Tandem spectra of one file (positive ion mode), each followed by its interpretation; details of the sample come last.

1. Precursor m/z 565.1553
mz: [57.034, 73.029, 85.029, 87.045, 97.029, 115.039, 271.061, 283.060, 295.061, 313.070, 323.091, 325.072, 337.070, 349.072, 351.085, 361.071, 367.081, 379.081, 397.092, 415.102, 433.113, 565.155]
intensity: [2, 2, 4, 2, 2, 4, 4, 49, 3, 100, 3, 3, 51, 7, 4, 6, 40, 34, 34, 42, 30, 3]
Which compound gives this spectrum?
Ion C26H29O14+, likely [M+H]+ of C26H28O14; structure open. RT = 262 s.
Peak assignments: 565.155 C26H29O14+ (precursor) | 433.113 C21H21O10+ loss of C5H8O4 | 415.102 C21H19O9+ loss of C5H10O5 | 397.092 C21H17O8+ loss of C5H12O6 | 367.081 C20H15O7+ loss of C6H14O7 | 351.085 C20H15O6+ | 337.070 C19H13O6+ | 313.070 C17H13O6+ | 283.060 C16H11O5+ | 271.061 C15H11O5+ | 115.039 C5H7O3+
Structure candidates for C26H28O14 [M+H]+, most likely first: 34% O=c1cc(-c2ccc(O)cc2)oc2c(C3OC(CO)C(O)C(O)C3OC3OCC(O)C(O)C3O)c(O)cc(O)c12 | 13% Isovitexin 2''-O-arabinoside, O=c1cc(-c2ccc(O)cc2)oc2cc(O)c(C3OC(CO)C(O)C(O)C3OC3OCC(O)C(O)C3O)c(O)c12 | 53% other

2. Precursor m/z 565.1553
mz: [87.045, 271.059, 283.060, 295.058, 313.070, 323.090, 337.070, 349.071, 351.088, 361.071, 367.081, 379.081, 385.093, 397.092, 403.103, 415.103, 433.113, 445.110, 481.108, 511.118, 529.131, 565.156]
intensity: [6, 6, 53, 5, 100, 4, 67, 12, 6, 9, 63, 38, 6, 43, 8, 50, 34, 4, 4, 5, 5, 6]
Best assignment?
Ion C26H29O14+, likely [M+H]+ of C26H28O14; structure open. RT = 264 s.
Peak assignments: 565.156 C26H29O14+ (precursor) | 433.113 C21H21O10+ loss of C5H8O4 | 415.103 C21H19O9+ loss of C5H10O5 | 403.103 C20H19O9+ loss of C6H10O5 | 397.092 C21H17O8+ loss of C5H12O6 | 385.093 C20H17O8+ loss of C6H12O6 | 367.081 C20H15O7+ loss of C6H14O7 | 337.070 C19H13O6+ | 313.070 C17H13O6+ | 283.060 C16H11O5+ | 271.059 C15H11O5+ | 87.045 C4H7O2+
Structure candidates for C26H28O14 [M+H]+, most likely first: 34% O=c1cc(-c2ccc(O)cc2)oc2c(C3OC(CO)C(O)C(O)C3OC3OCC(O)C(O)C3O)c(O)cc(O)c12 | 13% Isovitexin 2''-O-arabinoside, O=c1cc(-c2ccc(O)cc2)oc2cc(O)c(C3OC(CO)C(O)C(O)C3OC3OCC(O)C(O)C3O)c(O)c12 | 53% other

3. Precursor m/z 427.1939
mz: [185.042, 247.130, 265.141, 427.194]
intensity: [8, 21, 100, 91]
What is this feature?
Ion C19H32NaO9+, likely [M+Na]+ of C19H32O9; structure open. RT = 264 s.
Peak assignments: 427.194 C19H32NaO9+ (precursor) | 265.141 C13H22NaO4+ loss of C6H10O5 | 247.130 C13H20NaO3+ loss of C6H12O6 | 185.042 C6H10NaO5+

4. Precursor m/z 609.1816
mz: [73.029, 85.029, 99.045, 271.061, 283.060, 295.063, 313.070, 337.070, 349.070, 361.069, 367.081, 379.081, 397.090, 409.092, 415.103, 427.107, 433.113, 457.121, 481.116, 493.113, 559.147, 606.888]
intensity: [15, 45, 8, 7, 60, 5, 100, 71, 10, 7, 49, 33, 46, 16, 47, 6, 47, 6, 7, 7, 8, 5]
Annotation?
Ion C28H33O15+, likely [M+H]+ of C28H32O15; structure open. Class: Flavonoids. RT = 266 s.
Peak assignments: 493.113 C26H21O10+ loss of C2H12O5 | 433.113 C21H21O10+ loss of C7H12O5 | 427.107 C15H23O14+ loss of C13H10O | 415.103 C21H19O9+ loss of C7H14O6 | 367.081 C20H15O7+ | 337.070 C19H13O6+ | 313.070 C17H13O6+ | 283.060 C16H11O5+ | 271.061 C15H11O5+ | 99.045 C5H7O2+ | 85.029 C4H5O2+ | 73.029 C3H5O2+
Structure candidates for C28H32O15 [M+H]+, most likely first: 9% CC1(CO)OC(OC2C(c3c(O)cc4oc(-c5ccc(O)cc5)cc(=O)c4c3O)OC(CO)C(O)C2O)C(O)C(O)C1O | 7% COC1C(CO)OC(Oc2cc3oc(-c4ccc(O)cc4)cc(=O)c3c(O)c2C2OC(CO)C(O)C(O)C2O)C(O)C1O (in silico) | 84% other

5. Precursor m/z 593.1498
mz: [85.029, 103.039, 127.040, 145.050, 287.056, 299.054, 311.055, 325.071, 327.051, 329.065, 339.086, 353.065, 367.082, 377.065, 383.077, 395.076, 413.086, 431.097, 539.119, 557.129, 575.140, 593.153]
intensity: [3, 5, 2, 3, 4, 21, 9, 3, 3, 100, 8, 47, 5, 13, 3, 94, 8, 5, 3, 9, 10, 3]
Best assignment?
Ion C27H29O15+, likely [M+H]+ of C27H28O15; structure open. RT = 268 s.
Peak assignments: 593.153 C27H29O15+ (precursor) | 575.140 C27H27O14+ loss of H2O | 557.129 C27H25O13+ loss of 2 H2O | 431.097 C21H19O10+ loss of C6H10O5 | 413.086 C21H17O9+ loss of C6H12O6 | 395.076 C21H15O8+ loss of C6H14O7 | 367.082 C20H15O7+ | 353.065 C19H13O7+ | 339.086 C19H15O6+ | 329.065 C17H13O7+ | 311.055 C17H11O6+ | 299.054 C16H11O6+ | 103.039 C4H7O3+
Structure candidates for C27H28O15 [M+H]+, most likely first: 49% CC(O)(CC(=O)O)CC(=O)OCC1OC(c2c(O)cc3oc(-c4ccc(O)c(O)c4)cc(=O)c3c2O)C(O)C(O)C1O | 51% other

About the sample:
Species: Thunbergia battiscombei
Mass spectrometer: Orbitrap Fusion
Sample: material: leaf; setting: botanical garden, adult live plants
Project: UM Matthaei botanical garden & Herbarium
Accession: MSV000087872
